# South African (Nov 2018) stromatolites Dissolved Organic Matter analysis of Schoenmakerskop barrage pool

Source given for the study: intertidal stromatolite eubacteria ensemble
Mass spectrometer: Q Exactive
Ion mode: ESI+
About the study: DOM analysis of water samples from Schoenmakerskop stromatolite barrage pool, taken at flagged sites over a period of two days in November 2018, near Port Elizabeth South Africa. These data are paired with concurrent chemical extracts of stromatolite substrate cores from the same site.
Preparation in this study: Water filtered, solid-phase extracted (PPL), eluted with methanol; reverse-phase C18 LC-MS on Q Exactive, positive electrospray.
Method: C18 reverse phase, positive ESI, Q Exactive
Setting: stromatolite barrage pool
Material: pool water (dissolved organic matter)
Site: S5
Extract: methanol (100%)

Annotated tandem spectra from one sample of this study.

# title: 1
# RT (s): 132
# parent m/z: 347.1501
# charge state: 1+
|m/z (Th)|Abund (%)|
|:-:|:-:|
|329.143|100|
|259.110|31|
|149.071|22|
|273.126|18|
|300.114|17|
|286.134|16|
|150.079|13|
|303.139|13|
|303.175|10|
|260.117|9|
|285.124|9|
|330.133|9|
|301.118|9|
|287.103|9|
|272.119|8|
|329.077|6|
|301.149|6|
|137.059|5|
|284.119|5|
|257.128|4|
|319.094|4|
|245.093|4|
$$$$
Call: No annotation.

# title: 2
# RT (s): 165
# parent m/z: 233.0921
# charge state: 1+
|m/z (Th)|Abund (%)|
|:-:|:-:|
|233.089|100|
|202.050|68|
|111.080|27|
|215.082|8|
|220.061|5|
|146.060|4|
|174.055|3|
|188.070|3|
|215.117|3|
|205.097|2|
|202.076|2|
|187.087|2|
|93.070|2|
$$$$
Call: No annotation.

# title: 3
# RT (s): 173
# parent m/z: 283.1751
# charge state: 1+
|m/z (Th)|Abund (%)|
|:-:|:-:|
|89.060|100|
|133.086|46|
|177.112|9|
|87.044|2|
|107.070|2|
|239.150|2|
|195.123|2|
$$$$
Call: Hexaethylene glycol, C12H26O7, [M+H]+, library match (level 2). SMILES OCCOCCOCCOCCOCCOCCO.
Peak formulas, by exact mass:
  87.044 C4H7O2+
  89.060 C4H9O2+ (*CCOCCO)
  177.112 C8H17O4+ (*CCOCCOCCOCCO)
  195.123 C8H19O5+ (*OCCOCCOCCOCCO)
  239.150 C10H23O6+

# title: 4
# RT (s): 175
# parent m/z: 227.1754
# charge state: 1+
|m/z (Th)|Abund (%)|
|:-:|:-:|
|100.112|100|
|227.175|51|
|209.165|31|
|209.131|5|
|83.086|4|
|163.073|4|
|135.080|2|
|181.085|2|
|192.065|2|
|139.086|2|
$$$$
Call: The ion is C12H23N2O2+.
Peak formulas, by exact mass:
  83.086 C6H11+
  100.112 C6H14N+
  209.165 C12H21N2O+
  227.175 precursor

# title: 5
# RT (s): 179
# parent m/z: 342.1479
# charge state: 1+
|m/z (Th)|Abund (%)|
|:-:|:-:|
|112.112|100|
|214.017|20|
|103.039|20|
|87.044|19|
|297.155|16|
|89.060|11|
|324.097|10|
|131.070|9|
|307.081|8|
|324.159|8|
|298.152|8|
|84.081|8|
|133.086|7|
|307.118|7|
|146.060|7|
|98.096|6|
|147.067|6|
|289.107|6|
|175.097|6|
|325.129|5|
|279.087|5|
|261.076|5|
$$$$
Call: [M+H]+ of C15H23N3O4S: Sulpiride, CCN1CCCC1CNC(=O)c1cc(S(N)(=O)=O)ccc1OC, or an isomer much like it.
Candidates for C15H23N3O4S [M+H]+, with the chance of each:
  Sulpiride, CCN1CCCC1CNC(=O)c1cc(S(N)(=O)=O)ccc1OC 0.49
  something else 0.51
Peak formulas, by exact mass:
  84.081 C5H10N+
  87.044 C4H7O2+
  98.096 C6H12N+
  103.039 C4H7O3+
  112.112 C7H14N+
  131.070 C6H11O3+
  146.060 C9H8NO+
  175.097 C8H15O4+
  214.017 C8H8NO4S+

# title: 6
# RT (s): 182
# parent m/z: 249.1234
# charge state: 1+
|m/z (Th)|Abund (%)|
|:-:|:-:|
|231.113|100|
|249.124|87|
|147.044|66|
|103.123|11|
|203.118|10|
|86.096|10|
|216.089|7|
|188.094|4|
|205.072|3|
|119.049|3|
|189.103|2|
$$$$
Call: Ion C13H17N2O3+, likely [M+H]+ of C13H16N2O3; structure open.
Peak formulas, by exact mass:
  86.096 C5H12N+
  147.044 C9H7O2+
  203.118 C12H15N2O+
  231.113 C13H15N2O2+
  249.124 precursor

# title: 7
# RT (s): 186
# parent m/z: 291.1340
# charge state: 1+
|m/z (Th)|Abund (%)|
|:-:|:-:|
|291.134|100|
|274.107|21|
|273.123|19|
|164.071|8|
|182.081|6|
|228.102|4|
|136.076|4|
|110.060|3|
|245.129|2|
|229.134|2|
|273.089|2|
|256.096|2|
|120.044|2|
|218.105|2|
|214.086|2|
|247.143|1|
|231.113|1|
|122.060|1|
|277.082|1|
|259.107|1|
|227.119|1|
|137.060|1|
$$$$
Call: The ion is C15H19N2O4+.
Peak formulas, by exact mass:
  110.060 C6H8NO+
  120.044 C7H6NO+
  122.060 C7H8NO+
  136.076 C8H10NO+
  137.060 C8H9O2+
  164.071 C9H10NO2+
  182.081 C9H12NO3+
  214.086 C13H12NO2+
  228.102 C14H14NO2+
  229.134 C14H17N2O+
  231.113 C13H15N2O2+
  247.143 C14H19N2O2+
  256.096 C15H14NO3+
  259.107 C14H15N2O3+
  273.123 C15H17N2O3+
  274.107 C15H16NO4+
  291.134 precursor
